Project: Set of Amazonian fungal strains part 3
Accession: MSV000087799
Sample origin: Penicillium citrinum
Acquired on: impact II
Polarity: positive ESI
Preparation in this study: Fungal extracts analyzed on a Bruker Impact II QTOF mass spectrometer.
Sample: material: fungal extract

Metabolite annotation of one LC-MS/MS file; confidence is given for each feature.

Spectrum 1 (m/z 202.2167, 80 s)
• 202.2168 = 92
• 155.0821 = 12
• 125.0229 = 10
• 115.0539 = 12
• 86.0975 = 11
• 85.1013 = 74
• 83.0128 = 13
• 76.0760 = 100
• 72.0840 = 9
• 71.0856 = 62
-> Peaks explained: 85.1013 C6H13+, 76.0760 C3H10NO+, 71.0856 C5H11+. Ion C12H28NO+, likely [M+H]+ of C12H27NO; structure open.

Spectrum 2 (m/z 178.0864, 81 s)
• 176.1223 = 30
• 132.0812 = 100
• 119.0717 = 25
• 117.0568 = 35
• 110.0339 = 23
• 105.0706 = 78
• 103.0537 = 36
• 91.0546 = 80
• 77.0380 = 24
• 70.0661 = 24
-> The ion is C10H12NO2+. May be an in-source fragment.

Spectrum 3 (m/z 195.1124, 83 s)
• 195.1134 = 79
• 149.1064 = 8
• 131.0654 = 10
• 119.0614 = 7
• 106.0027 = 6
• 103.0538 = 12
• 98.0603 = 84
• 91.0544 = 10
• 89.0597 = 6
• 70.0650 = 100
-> Peaks explained: 149.1064 C9H13N2+, 119.0614 C7H7N2+, 103.0538 C8H7+, 98.0603 C5H8NO+, 91.0544 C7H7+, 70.0650 C4H8N+. The ion is C10H15N2O2+.

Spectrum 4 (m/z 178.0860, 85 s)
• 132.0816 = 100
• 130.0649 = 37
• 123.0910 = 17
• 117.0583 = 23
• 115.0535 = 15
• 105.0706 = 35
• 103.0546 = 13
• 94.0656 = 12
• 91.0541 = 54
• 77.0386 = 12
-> Main product ions: 132.0816 C9H10N+, 130.0649 C9H8N+, 105.0706 C8H9+, 91.0541 C7H7+. Ion C10H12NO2+, likely [M+H]+ of C10H11NO2; structure open.

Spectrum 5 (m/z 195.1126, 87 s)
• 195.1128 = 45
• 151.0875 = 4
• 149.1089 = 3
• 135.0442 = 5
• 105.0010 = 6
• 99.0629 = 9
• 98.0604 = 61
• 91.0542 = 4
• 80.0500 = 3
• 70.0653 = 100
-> Fragments: 98.0604 C5H8NO+, 70.0653 C4H8N+. The ion is C10H15N2O2+.

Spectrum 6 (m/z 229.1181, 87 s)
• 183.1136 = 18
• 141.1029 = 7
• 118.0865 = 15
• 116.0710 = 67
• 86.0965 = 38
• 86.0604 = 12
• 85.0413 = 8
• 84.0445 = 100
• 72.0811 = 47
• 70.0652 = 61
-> Assigned ions: 116.0710 C5H10NO2+, 84.0445 C4H6NO+. Ion C10H17N2O4+, likely [M+H]+ of C10H16N2O4; structure open.
Ranked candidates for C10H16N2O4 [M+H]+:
  23% Pyroglutamylvaline, CC(C)C(NC(=O)C1CCC(=O)N1)C(=O)O
  3% Hydroxyprolyl-Proline, O=C(O)C1CCCN1C(=O)C1CC(O)CN1
  3% CC(C)C(N)C(=O)N1C(=O)CCC1C(=O)O
  71% something else

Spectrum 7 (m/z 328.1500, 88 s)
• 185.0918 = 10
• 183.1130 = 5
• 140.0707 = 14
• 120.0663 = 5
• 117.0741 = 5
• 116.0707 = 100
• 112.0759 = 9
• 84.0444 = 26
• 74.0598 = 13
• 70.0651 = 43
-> Peaks explained: 185.0918 C8H13N2O3+, 140.0707 C7H10NO2+, 116.0707 C5H10NO2+, 84.0444 C4H6NO+, 74.0598 C3H8NO+, 70.0651 C4H8N+. Ion C14H22N3O6+, likely [M+H]+ of C14H21N3O6; structure open.
Ranked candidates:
  16% CC(O)C(NC(=O)C1CCC(=O)N1)C(=O)N1CCCC1C(=O)O as [M+H]+ (in silico)
  5% Glu-Thr-Pro, CC(O)C(NC(=O)C(N)CCC(=O)O)C(=O)N1CCCC1C(=O)O as [M+H-H2O]+
  79% something else

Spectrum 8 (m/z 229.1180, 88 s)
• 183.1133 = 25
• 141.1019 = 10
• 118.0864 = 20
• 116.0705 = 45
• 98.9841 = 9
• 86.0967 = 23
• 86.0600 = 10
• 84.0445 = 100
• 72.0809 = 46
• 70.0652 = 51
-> Fragment formulas: 116.0705 C5H10NO2+, 84.0445 C4H6NO+, 72.0809 C4H10N+, 70.0652 C4H8N+. The ion is C10H17N2O4+. Class: Carboxylic acids and derivatives.
Ranked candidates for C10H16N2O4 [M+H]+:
  29% Pyroglutamylvaline, CC(C)C(NC(=O)C1CCC(=O)N1)C(=O)O
  7% 3-(3,6-dioxo-5-propan-2-ylpiperazin-2-yl)propanoic acid, CC(C)C1NC(=O)C(CCC(=O)O)NC1=O
  64% something else

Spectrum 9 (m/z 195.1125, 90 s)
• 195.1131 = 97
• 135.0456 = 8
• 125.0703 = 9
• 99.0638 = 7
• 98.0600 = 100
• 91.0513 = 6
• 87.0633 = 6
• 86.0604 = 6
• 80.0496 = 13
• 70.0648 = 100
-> Fragments: 98.0600 C5H8NO+, 80.0496 C5H6N+, 70.0648 C4H8N+. The ion is C10H15N2O2+.

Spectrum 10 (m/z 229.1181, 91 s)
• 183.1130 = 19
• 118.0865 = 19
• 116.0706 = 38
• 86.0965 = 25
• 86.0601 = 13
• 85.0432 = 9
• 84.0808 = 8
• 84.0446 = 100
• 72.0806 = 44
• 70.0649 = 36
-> Assigned ions: 116.0706 C5H10NO2+, 84.0446 C4H6NO+, 72.0806 C4H10N+. The ion is C10H17N2O4+. Class: Carboxylic acids and derivatives.
Ranked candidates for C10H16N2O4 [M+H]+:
  29% Pyroglutamylvaline, CC(C)C(NC(=O)C1CCC(=O)N1)C(=O)O
  7% 3-(3,6-dioxo-5-propan-2-ylpiperazin-2-yl)propanoic acid, CC(C)C1NC(=O)C(CCC(=O)O)NC1=O
  64% something else

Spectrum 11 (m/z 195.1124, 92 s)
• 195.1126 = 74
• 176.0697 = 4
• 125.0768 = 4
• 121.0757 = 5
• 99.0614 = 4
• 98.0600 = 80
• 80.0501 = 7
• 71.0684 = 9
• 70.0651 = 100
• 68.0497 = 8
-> Peaks explained: 98.0600 C5H8NO+, 70.0651 C4H8N+, 68.0497 C4H6N+. The ion is C10H15N2O2+.

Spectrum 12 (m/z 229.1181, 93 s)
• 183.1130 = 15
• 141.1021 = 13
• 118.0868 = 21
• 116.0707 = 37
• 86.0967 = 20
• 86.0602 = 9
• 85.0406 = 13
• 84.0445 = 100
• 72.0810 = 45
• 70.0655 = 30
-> Main product ions: 116.0707 C5H10NO2+, 84.0445 C4H6NO+, 72.0810 C4H10N+. The ion is C10H17N2O4+.
Ranked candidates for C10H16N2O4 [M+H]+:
  29% Pyroglutamylvaline, CC(C)C(NC(=O)C1CCC(=O)N1)C(=O)O
  7% 3-(3,6-dioxo-5-propan-2-ylpiperazin-2-yl)propanoic acid, CC(C)C1NC(=O)C(CCC(=O)O)NC1=O
  64% something else

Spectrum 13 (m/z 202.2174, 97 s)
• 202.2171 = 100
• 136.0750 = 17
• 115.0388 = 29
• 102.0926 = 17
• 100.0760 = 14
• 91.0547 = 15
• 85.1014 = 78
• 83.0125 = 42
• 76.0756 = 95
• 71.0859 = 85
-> Main product ions: 85.1014 C6H13+, 76.0756 C3H10NO+, 71.0859 C5H11+. Ion C12H28NO+, likely [M+H]+ of C12H27NO; structure open.

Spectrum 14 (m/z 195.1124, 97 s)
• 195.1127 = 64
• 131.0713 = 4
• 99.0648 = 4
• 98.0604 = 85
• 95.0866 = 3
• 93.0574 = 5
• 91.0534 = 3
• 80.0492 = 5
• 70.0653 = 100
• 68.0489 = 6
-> Main product ions: 98.0604 C5H8NO+, 80.0492 C5H6N+, 70.0653 C4H8N+, 68.0489 C4H6N+. The ion is C10H15N2O2+.

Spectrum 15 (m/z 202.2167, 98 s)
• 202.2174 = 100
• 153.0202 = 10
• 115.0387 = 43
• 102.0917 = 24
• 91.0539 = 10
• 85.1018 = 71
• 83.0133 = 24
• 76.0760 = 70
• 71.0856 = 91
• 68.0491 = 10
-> Ion C12H28NO+, likely [M+H]+ of C12H27NO; structure open.

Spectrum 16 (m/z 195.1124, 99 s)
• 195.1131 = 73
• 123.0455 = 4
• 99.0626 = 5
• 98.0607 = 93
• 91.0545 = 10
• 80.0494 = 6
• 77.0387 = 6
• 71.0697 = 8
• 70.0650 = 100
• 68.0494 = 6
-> Assigned ions: 98.0607 C5H8NO+, 70.0650 C4H8N+. The ion is C10H15N2O2+.

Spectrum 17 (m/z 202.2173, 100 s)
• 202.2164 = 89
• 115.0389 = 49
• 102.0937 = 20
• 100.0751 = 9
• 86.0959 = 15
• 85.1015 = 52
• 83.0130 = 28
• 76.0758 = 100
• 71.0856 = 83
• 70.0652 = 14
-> Main product ions: 85.1015 C6H13+, 76.0758 C3H10NO+, 71.0856 C5H11+. Ion C12H28NO+, likely [M+H]+ of C12H27NO; structure open.

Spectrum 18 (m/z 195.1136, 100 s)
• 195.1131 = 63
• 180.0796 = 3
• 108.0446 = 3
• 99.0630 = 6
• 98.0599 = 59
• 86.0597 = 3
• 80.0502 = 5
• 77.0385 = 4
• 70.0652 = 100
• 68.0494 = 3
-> Peaks explained: 98.0599 C5H8NO+, 80.0502 C5H6N+, 77.0385 C6H5+, 70.0652 C4H8N+. The ion is C10H15N2O2+.

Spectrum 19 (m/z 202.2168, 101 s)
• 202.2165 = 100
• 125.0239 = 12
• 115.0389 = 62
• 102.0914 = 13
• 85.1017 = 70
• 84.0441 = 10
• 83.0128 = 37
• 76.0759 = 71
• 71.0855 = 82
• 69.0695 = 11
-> Fragments: 102.0914 C5H12NO+, 85.1017 C6H13+, 76.0759 C3H10NO+, 71.0855 C5H11+, 69.0695 C5H9+. Ion C12H28NO+, likely [M+H]+ of C12H27NO; structure open.

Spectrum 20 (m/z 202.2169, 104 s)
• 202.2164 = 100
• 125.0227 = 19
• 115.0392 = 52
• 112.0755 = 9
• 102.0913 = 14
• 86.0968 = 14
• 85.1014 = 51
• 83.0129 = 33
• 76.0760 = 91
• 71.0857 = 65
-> Assigned ions: 85.1014 C6H13+, 76.0760 C3H10NO+, 71.0857 C5H11+. Ion C12H28NO+, likely [M+H]+ of C12H27NO; structure open.

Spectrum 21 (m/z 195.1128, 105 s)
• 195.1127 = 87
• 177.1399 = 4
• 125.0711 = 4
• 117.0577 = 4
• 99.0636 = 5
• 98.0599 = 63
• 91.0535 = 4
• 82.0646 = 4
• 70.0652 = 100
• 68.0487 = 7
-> Assigned ions: 98.0599 C5H8NO+, 70.0652 C4H8N+, 68.0487 C4H6N+. The ion is C10H15N2O2+.

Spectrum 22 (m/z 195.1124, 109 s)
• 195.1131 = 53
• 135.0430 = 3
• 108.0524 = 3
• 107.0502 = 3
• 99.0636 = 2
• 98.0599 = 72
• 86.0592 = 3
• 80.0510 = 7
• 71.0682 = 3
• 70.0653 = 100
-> Assigned ions: 98.0599 C5H8NO+, 70.0653 C4H8N+. The ion is C10H15N2O2+.

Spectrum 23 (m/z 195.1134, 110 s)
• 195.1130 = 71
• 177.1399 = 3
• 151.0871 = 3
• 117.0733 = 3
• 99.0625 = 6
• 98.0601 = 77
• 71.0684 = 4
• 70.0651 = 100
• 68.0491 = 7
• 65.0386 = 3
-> Fragment formulas: 98.0601 C5H8NO+, 70.0651 C4H8N+, 68.0491 C4H6N+. The ion is C10H15N2O2+.

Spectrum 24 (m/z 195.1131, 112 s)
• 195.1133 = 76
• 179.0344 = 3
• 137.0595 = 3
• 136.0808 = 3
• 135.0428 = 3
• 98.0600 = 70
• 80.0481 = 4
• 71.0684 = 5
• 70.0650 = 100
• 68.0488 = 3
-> Assigned ions: 98.0600 C5H8NO+, 70.0650 C4H8N+. The ion is C10H15N2O2+.

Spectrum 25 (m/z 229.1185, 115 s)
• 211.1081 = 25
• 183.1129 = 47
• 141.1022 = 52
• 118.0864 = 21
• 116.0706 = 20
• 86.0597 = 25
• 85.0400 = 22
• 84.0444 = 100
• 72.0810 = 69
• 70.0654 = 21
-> Fragments: 211.1081 C10H15N2O3+, 183.1129 C9H15N2O2+, 141.1022 C7H13N2O+, 86.0597 C4H8NO+, 84.0444 C4H6NO+, 72.0810 C4H10N+. The ion is C10H17N2O4+. Class: Carboxylic acids and derivatives.
Ranked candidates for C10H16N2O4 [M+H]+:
  29% Pyroglutamylvaline, CC(C)C(NC(=O)C1CCC(=O)N1)C(=O)O
  7% 3-(3,6-dioxo-5-propan-2-ylpiperazin-2-yl)propanoic acid, CC(C)C1NC(=O)C(CCC(=O)O)NC1=O
  64% something else

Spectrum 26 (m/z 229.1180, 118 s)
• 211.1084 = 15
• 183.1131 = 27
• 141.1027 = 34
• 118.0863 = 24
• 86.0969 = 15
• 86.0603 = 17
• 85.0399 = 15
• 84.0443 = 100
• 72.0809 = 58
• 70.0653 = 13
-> Peaks explained: 84.0443 C4H6NO+, 72.0809 C4H10N+. The ion is C10H17N2O4+.
Ranked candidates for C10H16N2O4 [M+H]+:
  29% Pyroglutamylvaline, CC(C)C(NC(=O)C1CCC(=O)N1)C(=O)O
  7% 3-(3,6-dioxo-5-propan-2-ylpiperazin-2-yl)propanoic acid, CC(C)C1NC(=O)C(CCC(=O)O)NC1=O
  64% something else

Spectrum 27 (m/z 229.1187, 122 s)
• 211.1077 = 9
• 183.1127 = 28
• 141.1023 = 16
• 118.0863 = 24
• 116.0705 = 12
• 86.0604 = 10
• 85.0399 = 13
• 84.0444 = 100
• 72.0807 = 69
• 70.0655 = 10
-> Peaks explained: 183.1127 C9H15N2O2+, 84.0444 C4H6NO+, 72.0807 C4H10N+. The ion is C10H17N2O4+. Class: Carboxylic acids and derivatives.
Ranked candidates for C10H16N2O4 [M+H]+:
  29% Pyroglutamylvaline, CC(C)C(NC(=O)C1CCC(=O)N1)C(=O)O
  7% 3-(3,6-dioxo-5-propan-2-ylpiperazin-2-yl)propanoic acid, CC(C)C1NC(=O)C(CCC(=O)O)NC1=O
  64% something else

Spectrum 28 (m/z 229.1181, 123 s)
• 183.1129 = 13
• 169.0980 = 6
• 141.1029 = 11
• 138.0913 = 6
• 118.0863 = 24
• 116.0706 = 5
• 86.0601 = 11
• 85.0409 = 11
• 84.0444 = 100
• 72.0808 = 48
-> Main product ions: 183.1129 C9H15N2O2+, 118.0863 C5H12NO2+, 84.0444 C4H6NO+, 72.0808 C4H10N+. The ion is C10H17N2O4+.
Ranked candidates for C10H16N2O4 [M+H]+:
  29% Pyroglutamylvaline, CC(C)C(NC(=O)C1CCC(=O)N1)C(=O)O
  7% 3-(3,6-dioxo-5-propan-2-ylpiperazin-2-yl)propanoic acid, CC(C)C1NC(=O)C(CCC(=O)O)NC1=O
  64% something else

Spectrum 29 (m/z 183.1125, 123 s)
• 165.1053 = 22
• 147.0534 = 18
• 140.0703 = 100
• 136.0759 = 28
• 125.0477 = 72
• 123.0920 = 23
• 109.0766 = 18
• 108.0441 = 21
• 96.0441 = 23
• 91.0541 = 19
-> Peaks explained: 140.0703 C7H10NO2+, 136.0759 C8H10NO+, 96.0441 C5H6NO+. The ion is C9H15N2O2+. May be an in-source fragment.

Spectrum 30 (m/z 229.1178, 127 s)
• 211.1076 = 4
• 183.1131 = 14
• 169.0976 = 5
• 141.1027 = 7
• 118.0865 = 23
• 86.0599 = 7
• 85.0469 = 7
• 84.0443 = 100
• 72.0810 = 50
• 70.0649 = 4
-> Peaks explained: 118.0865 C5H12NO2+, 84.0443 C4H6NO+, 72.0810 C4H10N+. The ion is C10H17N2O4+.
Ranked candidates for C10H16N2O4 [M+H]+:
  29% Pyroglutamylvaline, CC(C)C(NC(=O)C1CCC(=O)N1)C(=O)O
  7% 3-(3,6-dioxo-5-propan-2-ylpiperazin-2-yl)propanoic acid, CC(C)C1NC(=O)C(CCC(=O)O)NC1=O
  64% something else

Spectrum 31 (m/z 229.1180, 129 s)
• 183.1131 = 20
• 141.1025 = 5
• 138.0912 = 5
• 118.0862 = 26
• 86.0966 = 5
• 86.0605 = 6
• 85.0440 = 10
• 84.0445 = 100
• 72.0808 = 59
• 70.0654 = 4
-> Fragments: 84.0445 C4H6NO+, 72.0808 C4H10N+. The ion is C10H17N2O4+.
Ranked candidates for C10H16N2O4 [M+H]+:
  29% Pyroglutamylvaline, CC(C)C(NC(=O)C1CCC(=O)N1)C(=O)O
  7% 3-(3,6-dioxo-5-propan-2-ylpiperazin-2-yl)propanoic acid, CC(C)C1NC(=O)C(CCC(=O)O)NC1=O
  64% something else

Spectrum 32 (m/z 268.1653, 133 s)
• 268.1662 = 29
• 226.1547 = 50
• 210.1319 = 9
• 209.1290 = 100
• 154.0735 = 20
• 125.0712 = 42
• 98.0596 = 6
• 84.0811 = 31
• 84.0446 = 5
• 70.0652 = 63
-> Main product ions: 226.1547 C11H20N3O2+, 209.1290 C11H17N2O2+, 125.0712 C6H9N2O+, 98.0596 C5H8NO+, 84.0811 C5H10N+, 70.0652 C4H8N+. Ion formula probably C13H22N3O3+.
Ranked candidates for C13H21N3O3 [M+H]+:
  14% CC(=O)NCCCCC1NC(=O)C2CCCN2C1=O (in silico)
  86% something else

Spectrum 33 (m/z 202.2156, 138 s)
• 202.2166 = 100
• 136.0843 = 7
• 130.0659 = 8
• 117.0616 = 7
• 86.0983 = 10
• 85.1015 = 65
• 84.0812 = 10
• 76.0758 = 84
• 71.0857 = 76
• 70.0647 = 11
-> Peaks explained: 76.0758 C3H10NO+, 71.0857 C5H11+. Ion C12H28NO+, likely [M+H]+ of C12H27NO; structure open.

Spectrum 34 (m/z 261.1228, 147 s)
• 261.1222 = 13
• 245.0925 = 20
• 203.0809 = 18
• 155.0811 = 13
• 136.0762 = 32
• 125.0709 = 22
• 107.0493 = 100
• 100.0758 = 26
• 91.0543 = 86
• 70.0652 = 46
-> Marker ions: 107.0493 hydroxybenzyl, 91.0543 benzyl/tropylium, 70.0652 pyrrolinium (proline/pyrrolidine immonium). Formula C14H16N2O3, ion [M+H]+. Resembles cyclo(tyrosyl-prolyl) (O=C1NC(Cc2ccc(O)cc2)C(=O)N2CCCC12) but not peak for peak; possibly an isomer.

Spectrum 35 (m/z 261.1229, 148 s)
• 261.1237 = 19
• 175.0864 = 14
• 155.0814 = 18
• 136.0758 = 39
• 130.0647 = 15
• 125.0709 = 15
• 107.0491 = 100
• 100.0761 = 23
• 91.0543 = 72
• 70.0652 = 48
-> Fragments: 107.0491 C7H7O+, 91.0543 C7H7+. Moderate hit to cyclo(tyrosyl-prolyl), O=C1NC(Cc2ccc(O)cc2)C(=O)N2CCCC12; C14H16N2O3 as [M+H]+. The formula is firmer than the structure.

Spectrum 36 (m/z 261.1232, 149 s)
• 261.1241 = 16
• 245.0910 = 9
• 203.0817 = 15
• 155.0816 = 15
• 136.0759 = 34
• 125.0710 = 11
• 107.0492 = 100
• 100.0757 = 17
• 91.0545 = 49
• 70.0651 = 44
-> Diagnostic: 107.0492 hydroxybenzyl, 91.0545 benzyl/tropylium, 70.0651 pyrrolinium (proline/pyrrolidine immonium). Formula C14H16N2O3, ion [M+H]+. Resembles cyclo(tyrosyl-prolyl) (O=C1NC(Cc2ccc(O)cc2)C(=O)N2CCCC12) but not peak for peak; possibly an isomer.

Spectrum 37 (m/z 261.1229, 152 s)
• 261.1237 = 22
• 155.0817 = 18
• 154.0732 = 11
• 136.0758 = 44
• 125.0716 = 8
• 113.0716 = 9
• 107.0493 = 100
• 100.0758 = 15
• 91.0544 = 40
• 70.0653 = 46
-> Characteristic ions: 136.0758 tyrosine immonium, 107.0493 hydroxybenzyl, 70.0653 pyrrolinium (proline/pyrrolidine immonium). Level 3: C14H16N2O3 | [M+H]+ | cyclo(tyrosyl-prolyl) or isomer | O=C1NC(Cc2ccc(O)cc2)C(=O)N2CCCC12

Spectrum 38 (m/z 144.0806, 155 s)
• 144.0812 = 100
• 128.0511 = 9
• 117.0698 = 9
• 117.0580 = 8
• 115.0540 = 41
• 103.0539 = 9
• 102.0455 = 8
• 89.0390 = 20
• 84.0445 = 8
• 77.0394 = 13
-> Main product ions: 115.0540 C9H7+, 89.0390 C7H5+. The ion is C10H10N+.
